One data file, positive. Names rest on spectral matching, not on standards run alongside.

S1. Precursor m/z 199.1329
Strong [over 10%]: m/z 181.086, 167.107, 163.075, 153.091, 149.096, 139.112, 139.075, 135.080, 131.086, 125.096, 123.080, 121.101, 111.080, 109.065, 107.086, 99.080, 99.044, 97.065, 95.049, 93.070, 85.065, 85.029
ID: C11H19O3+; most likely C11H18O3 as [M+H]+. No structure assigned. Confidence 0.79. Retention time: 249 s.
Fragment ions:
  85.029 C4H5O2+
  85.065 C5H9O+
  93.070 C7H9+
  95.049 C6H7O+
  97.065 C6H9O+
  99.044 C5H7O2+
  99.080 C6H11O+
  107.086 C8H11+ (C3H8O3 lost)
  109.065 C7H9O+ (C4H10O2 lost)
  111.080 C7H11O+ (C4H8O2 lost)
  131.086 C10H11+ (CH8O3 lost)
  139.112 C9H15O+ (C2H4O2 lost)

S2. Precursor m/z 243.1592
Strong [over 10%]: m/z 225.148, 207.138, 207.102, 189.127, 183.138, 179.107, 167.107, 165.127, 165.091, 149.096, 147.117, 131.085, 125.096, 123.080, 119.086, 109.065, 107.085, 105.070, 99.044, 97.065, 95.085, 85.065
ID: C13H23O4+; most likely C13H22O4 as [M+H]+. No structure assigned. Confidence 0.87. Retention time: 252 s.
Fragment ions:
  85.065 C5H9O+
  95.085 C7H11+
  97.065 C6H9O+
  99.044 C5H7O2+
  105.070 C8H9+
  107.085 C8H11+
  109.065 C7H9O+
  119.086 C9H11+
  131.085 C10H11+
  147.117 C11H15+ (C2H8O4 lost)
  165.127 C11H17O+ (C2H6O3 lost)
  179.107 C11H15O2+ (C2H8O2 lost)
  183.138 C11H19O2+ (C2H4O2 lost)
  189.127 C13H17O+ (3 H2O lost)
  207.138 C13H19O2+ (2 H2O lost)
  225.148 C13H21O3+ (H2O lost)

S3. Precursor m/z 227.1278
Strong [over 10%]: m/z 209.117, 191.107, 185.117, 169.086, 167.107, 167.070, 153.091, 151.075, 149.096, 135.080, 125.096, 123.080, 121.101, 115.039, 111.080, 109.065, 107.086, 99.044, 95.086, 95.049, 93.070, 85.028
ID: C12H19O4+; most likely C12H18O4 as [M+H]+. No structure assigned. Confidence 0.87. Retention time: 252 s.
Fragment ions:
  85.028 C4H5O2+
  93.070 C7H9+
  95.049 C6H7O+
  95.086 C7H11+
  99.044 C5H7O2+
  107.086 C8H11+
  109.065 C7H9O+
  111.080 C7H11O+
  115.039 C5H7O3+
  167.070 C9H11O3+ (C3H8O lost)
  169.086 C9H13O3+ (C3H6O lost)
  185.117 C10H17O3+ (C2H2O lost)
  191.107 C12H15O2+ (2 H2O lost)
  209.117 C12H17O3+ (H2O lost)

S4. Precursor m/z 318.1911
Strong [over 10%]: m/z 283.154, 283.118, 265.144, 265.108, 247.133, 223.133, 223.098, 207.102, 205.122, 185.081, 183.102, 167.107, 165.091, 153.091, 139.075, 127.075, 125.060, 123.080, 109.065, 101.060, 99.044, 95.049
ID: C15H28NO6+; most likely C15H24O6 as [M+NH4]+. No structure assigned. Confidence 0.96. Retention time: 256 s.
Fragment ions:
  95.049 C6H7O+
  99.044 C5H7O2+
  101.060 C5H9O2+
  109.065 C7H9O+
  185.081 C9H13O4+
  205.122 C13H17O2+
  207.102 C12H15O3+
  223.133 C13H19O3+ (C2H9NO3 lost)
  247.133 C15H19O3+ (H9NO3 lost)
  265.144 C15H21O4+ (2 H2O + NH3 lost)
  283.154 C15H23O5+ (H2O + NH3 lost)

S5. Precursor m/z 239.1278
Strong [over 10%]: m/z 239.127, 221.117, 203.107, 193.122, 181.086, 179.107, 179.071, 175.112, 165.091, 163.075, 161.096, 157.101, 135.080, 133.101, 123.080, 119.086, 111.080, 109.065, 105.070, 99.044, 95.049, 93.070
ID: C13H19O4+; most likely C13H18O4 as [M+H]+. No structure assigned. Confidence 0.82. Retention time: 257 s.
Fragment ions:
  93.070 C7H9+
  95.049 C6H7O+
  99.044 C5H7O2+
  105.070 C8H9+
  109.065 C7H9O+
  111.080 C7H11O+
  119.086 C9H11+
  157.101 C12H13+ (CH6O4 lost)
  161.096 C11H13O+ (C2H6O3 lost)
  163.075 C10H11O2+ (C3H8O2 lost)
  175.112 C12H15O+ (CH2O2 + H2O lost)
  179.071 C10H11O3+ (C3H8O lost)
  179.107 C11H15O2+ (C2H4O2 lost)
  181.086 C10H13O3+ (C3H6O lost)
  193.122 C12H17O2+ (CH2O2 lost)
  203.107 C13H15O2+ (2 H2O lost)
  221.117 C13H17O3+ (H2O lost)
  239.127 C13H19O4+ (precursor)

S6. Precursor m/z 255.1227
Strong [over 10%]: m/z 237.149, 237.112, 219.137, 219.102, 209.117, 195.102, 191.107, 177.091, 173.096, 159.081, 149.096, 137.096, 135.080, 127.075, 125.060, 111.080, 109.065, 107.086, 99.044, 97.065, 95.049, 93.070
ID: C13H19O5+; most likely C13H18O5 as [M+H]+. No structure assigned. Confidence 0.86. Retention time: 257 s.
Fragment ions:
  93.070 C7H9+
  95.049 C6H7O+
  97.065 C6H9O+
  99.044 C5H7O2+
  107.086 C8H11+
  109.065 C7H9O+
  111.080 C7H11O+
  159.081 C11H11O+ (C2H8O4 lost)
  173.096 C12H13O+ (CH6O4 lost)
  177.091 C11H13O2+ (C2H6O3 lost)
  191.107 C12H15O2+ (CH2O2 + H2O lost)
  195.102 C11H15O3+ (C2H4O2 lost)
  209.117 C12H17O3+ (CH2O2 lost)
  219.102 C13H15O3+ (2 H2O lost)
  237.112 C13H17O4+ (H2O lost)

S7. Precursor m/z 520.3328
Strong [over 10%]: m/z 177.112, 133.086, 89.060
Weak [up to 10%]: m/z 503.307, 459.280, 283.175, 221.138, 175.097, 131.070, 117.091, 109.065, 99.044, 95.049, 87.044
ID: [M+NH4]+, C22H46O12, O(CCOCCOCCO)CCOCCOCCOCCOCCOCCOCCOCCO, undecaethylene glycol [level 2]. Compound class: Organooxygen compounds. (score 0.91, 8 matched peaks). Retention time: 259 s.
Fragment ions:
  87.044 C4H7O2+
  89.060 C4H9O2+ from *CCOCCO
  131.070 C6H11O3+
  175.097 C8H15O4+
  177.112 C8H17O4+ from *CCOCCOCCOCCO
  221.138 C10H21O5+ from *CCOCCOCCOCCOCCO
  503.307 C22H47O12+ (NH3 lost)

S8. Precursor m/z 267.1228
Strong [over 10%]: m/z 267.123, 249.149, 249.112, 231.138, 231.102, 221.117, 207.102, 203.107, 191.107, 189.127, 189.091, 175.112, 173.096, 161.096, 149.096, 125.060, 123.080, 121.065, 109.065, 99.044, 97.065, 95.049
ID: Composition C14H19O5+; not identified further. Confidence 0.99. Retention time: 260 s.
Fragment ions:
  95.049 C6H7O+
  97.065 C6H9O+
  99.044 C5H7O2+
  109.065 C7H9O+
  161.096 C11H13O+
  173.096 C12H13O+ (C2H6O4 lost)
  175.112 C12H15O+ (C2H4O4 lost)
  189.091 C12H13O2+ (C2H6O3 lost)
  189.127 C13H17O+ (CH2O4 lost)
  191.107 C12H15O2+ (C2H4O3 lost)
  203.107 C13H15O2+ (CH2O2 + H2O lost)
  207.102 C12H15O3+ (C2H4O2 lost)
  221.117 C13H17O3+ (CH2O2 lost)
  231.102 C14H15O3+ (2 H2O lost)
  249.112 C14H17O4+ (H2O lost)
  267.123 C14H19O5+ (precursor)

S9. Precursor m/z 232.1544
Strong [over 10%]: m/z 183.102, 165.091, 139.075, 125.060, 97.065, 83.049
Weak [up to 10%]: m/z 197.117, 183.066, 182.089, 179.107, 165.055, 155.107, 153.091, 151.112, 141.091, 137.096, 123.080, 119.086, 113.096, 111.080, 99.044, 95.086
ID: Composition C11H22NO4+; not identified further. Confidence 1.00. Retention time: 260 s.
Fragment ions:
  83.049 C5H7O+
  95.086 C7H11+
  97.065 C6H9O+
  155.107 C9H15O2+ (C2H7NO2 lost)
  179.107 C11H15O2+ (2 H2O + NH3 lost)
  197.117 C11H17O3+ (H2O + NH3 lost)

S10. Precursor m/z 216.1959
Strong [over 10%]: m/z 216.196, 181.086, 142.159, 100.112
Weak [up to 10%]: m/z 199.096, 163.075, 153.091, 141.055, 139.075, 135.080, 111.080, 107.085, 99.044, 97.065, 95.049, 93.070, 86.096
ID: C12H26NO2+; most likely C12H25NO2 as [M+H]+. No structure assigned. Likely class: Carboxylic acids and derivatives. Confidence 0.96. Retention time: 261 s.
Ranked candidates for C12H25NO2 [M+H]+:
  3-(dibutylamino)-2-methylpropanoic acid, CCCCN(CCCC)CC(C)C(=O)O, p=0.10
  methyl 3-(dibutylamino)propanoate, CCCCN(CCCC)CCC(=O)OC, p=0.05
  something else, p=0.85
Fragment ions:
  95.049 C6H7O+
  100.112 C6H14N+
  142.159 C9H20N+ (C3H6O2 lost)
  216.196 C12H26NO2+ (precursor)

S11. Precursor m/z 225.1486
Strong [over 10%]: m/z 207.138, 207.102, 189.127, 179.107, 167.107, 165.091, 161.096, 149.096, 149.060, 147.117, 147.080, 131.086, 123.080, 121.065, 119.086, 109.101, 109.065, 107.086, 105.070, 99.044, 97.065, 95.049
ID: C13H21O3+; most likely C13H20O3 as [M+H]+. No structure assigned. Confidence 0.87. Retention time: 261 s.
Fragment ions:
  95.049 C6H7O+
  97.065 C6H9O+
  99.044 C5H7O2+
  105.070 C8H9+
  107.086 C8H11+
  109.065 C7H9O+
  109.101 C8H13+
  119.086 C9H11+
  131.086 C10H11+ (C3H10O3 lost)
  147.080 C10H11O+ (C3H10O2 lost)
  147.117 C11H15+ (C2H6O3 lost)
  161.096 C11H13O+ (C2H8O2 lost)
  179.107 C11H15O2+ (C2H6O lost)
  189.127 C13H17O+ (2 H2O lost)
  207.138 C13H19O2+ (H2O lost)

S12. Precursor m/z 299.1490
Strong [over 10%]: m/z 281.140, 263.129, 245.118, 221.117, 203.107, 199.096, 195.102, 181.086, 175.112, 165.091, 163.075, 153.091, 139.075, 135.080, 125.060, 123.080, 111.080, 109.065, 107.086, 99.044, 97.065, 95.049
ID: Composition C15H23O6+; not identified further. Confidence 1.00. Retention time: 263 s.
Fragment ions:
  95.049 C6H7O+
  97.065 C6H9O+
  99.044 C5H7O2+
  107.086 C8H11+
  109.065 C7H9O+
  111.080 C7H11O+
  163.075 C10H11O2+
  175.112 C12H15O+
  181.086 C10H13O3+
  195.102 C11H15O3+
  199.096 C10H15O4+
  203.107 C13H15O2+ (C2H8O4 lost)
  221.117 C13H17O3+ (C2H6O3 lost)
  245.118 C15H17O3+ (3 H2O lost)
  263.129 C15H19O4+ (2 H2O lost)

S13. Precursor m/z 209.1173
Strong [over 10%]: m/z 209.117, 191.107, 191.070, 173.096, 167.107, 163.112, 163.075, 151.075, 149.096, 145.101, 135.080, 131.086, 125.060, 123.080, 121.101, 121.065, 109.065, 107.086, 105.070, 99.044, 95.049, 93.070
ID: Composition C12H17O3+; not identified further. Confidence 1.00. Retention time: 263 s.
Fragment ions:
  93.070 C7H9+
  95.049 C6H7O+
  99.044 C5H7O2+
  105.070 C8H9+
  107.086 C8H11+
  109.065 C7H9O+
  131.086 C10H11+ (C2H6O3 lost)
  163.075 C10H11O2+ (C2H6O lost)
  163.112 C11H15O+ (CH2O2 lost)
  173.096 C12H13O+ (2 H2O lost)
  191.107 C12H15O2+ (H2O lost)
  209.117 C12H17O3+ (precursor)

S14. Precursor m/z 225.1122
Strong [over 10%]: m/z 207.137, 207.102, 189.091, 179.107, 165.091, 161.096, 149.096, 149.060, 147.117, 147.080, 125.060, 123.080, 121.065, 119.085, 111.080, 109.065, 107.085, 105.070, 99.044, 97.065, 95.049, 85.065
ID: Composition C12H17O4+; not identified further. Confidence 1.00. Retention time: 263 s.
Fragment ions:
  85.065 C5H9O+
  95.049 C6H7O+
  97.065 C6H9O+
  99.044 C5H7O2+
  105.070 C8H9+
  107.085 C8H11+
  109.065 C7H9O+
  111.080 C7H11O+
  119.085 C9H11+
  147.080 C10H11O+ (C2H6O3 lost)
  147.117 C11H15+ (CH2O4 lost)
  149.060 C9H9O2+ (C3H8O2 lost)
  161.096 C11H13O+ (CH2O2 + H2O lost)
  179.107 C11H15O2+ (CH2O2 lost)
  189.091 C12H13O2+ (2 H2O lost)
  207.102 C12H15O3+ (H2O lost)

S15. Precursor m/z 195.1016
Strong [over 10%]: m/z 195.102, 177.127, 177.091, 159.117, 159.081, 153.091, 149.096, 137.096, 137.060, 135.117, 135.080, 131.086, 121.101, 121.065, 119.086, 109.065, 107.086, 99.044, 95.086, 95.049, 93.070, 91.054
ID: Composition C11H15O3+; not identified further. Confidence 0.99. Retention time: 264 s.
Fragment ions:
  91.054 C7H7+
  93.070 C7H9+
  95.049 C6H7O+
  95.086 C7H11+
  99.044 C5H7O2+ (C6H8O lost)
  107.086 C8H11+ (C3H4O3 lost)
  109.065 C7H9O+ (C4H6O2 lost)
  119.086 C9H11+ (C2H4O3 lost)
  131.086 C10H11+ (CH2O2 + H2O lost)
  137.060 C8H9O2+ (C3H6O lost)
  159.081 C11H11O+ (2 H2O lost)
  177.091 C11H13O2+ (H2O lost)
  195.102 C11H15O3+ (precursor)

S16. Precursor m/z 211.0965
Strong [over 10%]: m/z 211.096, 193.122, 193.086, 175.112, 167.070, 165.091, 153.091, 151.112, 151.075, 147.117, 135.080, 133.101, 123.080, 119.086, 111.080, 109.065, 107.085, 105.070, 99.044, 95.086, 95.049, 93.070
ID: Composition C11H15O4+; not identified further. Confidence 1.00. Retention time: 264 s.
Fragment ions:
  93.070 C7H9+
  95.049 C6H7O+
  95.086 C7H11+
  99.044 C5H7O2+
  105.070 C8H9+
  107.085 C8H11+
  109.065 C7H9O+
  111.080 C7H11O+
  119.086 C9H11+ (C2H4O4 lost)
  167.070 C9H11O3+ (C2H4O lost)
  193.086 C11H13O3+ (H2O lost)
  211.096 C11H15O4+ (precursor)

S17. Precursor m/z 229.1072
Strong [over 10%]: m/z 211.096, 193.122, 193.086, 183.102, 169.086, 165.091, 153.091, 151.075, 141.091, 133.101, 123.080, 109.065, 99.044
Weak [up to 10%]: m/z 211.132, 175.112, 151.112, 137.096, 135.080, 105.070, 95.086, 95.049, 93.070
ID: Composition C11H17O5+; not identified further. Confidence 1.00. Retention time: 265 s.
Fragment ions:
  93.070 C7H9+
  95.049 C6H7O+
  95.086 C7H11+
  99.044 C5H7O2+
  105.070 C8H9+
  109.065 C7H9O+
  141.091 C8H13O2+ (C3H4O3 lost)
  151.112 C10H15O+ (CH2O4 lost)
  169.086 C9H13O3+ (C2H4O2 lost)
  193.086 C11H13O3+ (2 H2O lost)
  211.096 C11H15O4+ (H2O lost)

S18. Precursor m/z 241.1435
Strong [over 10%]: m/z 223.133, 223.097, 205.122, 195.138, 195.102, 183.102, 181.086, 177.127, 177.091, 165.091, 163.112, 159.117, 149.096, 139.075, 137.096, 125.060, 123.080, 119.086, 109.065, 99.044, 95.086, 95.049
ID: C13H21O4+; most likely C13H20O4 as [M+H]+. No structure assigned. Confidence 0.89. Retention time: 265 s.
Ranked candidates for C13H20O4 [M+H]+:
  CC(=O)CC1CCC2OC3CC2(COC3C)O1, p=0.14
  something else, p=0.86
Fragment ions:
  95.049 C6H7O+
  95.086 C7H11+
  99.044 C5H7O2+
  109.065 C7H9O+
  119.086 C9H11+
  159.117 C12H15+ (CH6O4 lost)
  163.112 C11H15O+ (C2H6O3 lost)
  177.091 C11H13O2+ (C2H8O2 lost)
  177.127 C12H17O+ (CH2O2 + H2O lost)
  181.086 C10H13O3+ (C3H8O lost)
  195.102 C11H15O3+ (C2H6O lost)
  195.138 C12H19O2+ (CH2O2 lost)
  205.122 C13H17O2+ (2 H2O lost)
  223.133 C13H19O3+ (H2O lost)

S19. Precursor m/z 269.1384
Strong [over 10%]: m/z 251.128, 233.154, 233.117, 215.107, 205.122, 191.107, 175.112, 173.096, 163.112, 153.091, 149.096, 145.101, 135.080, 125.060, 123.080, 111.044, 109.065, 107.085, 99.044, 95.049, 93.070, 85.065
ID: Composition C14H21O5+; not identified further. Confidence 1.00. Retention time: 266 s.
Fragment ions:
  85.065 C5H9O+
  93.070 C7H9+
  95.049 C6H7O+
  99.044 C5H7O2+
  107.085 C8H11+
  109.065 C7H9O+
  111.044 C6H7O2+
  163.112 C11H15O+
  173.096 C12H13O+ (C2H8O4 lost)
  175.112 C12H15O+ (C2H6O4 lost)
  191.107 C12H15O2+ (C2H6O3 lost)
  205.122 C13H17O2+ (CH2O2 + H2O lost)
  215.107 C14H15O2+ (3 H2O lost)
  233.117 C14H17O3+ (2 H2O lost)
  251.128 C14H19O4+ (H2O lost)

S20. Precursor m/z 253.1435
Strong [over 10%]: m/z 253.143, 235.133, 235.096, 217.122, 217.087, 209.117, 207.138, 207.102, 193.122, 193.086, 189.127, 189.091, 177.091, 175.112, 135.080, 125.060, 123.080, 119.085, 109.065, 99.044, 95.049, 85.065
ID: Composition C14H21O4+; not identified further. Confidence 1.00. Retention time: 266 s.
Fragment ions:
  85.065 C5H9O+
  95.049 C6H7O+
  99.044 C5H7O2+
  109.065 C7H9O+
  119.085 C9H11+
  175.112 C12H15O+ (C2H6O3 lost)
  177.091 C11H13O2+ (C3H8O2 lost)
  189.091 C12H13O2+ (C2H8O2 lost)
  189.127 C13H17O+ (CH2O2 + H2O lost)
  193.086 C11H13O3+ (C3H8O lost)
  193.122 C12H17O2+ (C2H4O2 lost)
  207.102 C12H15O3+ (C2H6O lost)
  207.138 C13H19O2+ (CH2O2 lost)
  209.117 C12H17O3+ (C2H4O lost)
  217.122 C14H17O2+ (2 H2O lost)
  235.133 C14H19O3+ (H2O lost)
  253.143 C14H21O4+ (precursor)

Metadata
Source given for the study: environmental samples
Acquired on: Q Exactive
Study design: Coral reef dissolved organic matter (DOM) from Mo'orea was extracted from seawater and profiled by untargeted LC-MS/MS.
Method: Q Exactive LC-MS/MS, PPL extract
Setting: coral reef, Mo'orea
Material: seawater DOM (PPL extract)
Dataset: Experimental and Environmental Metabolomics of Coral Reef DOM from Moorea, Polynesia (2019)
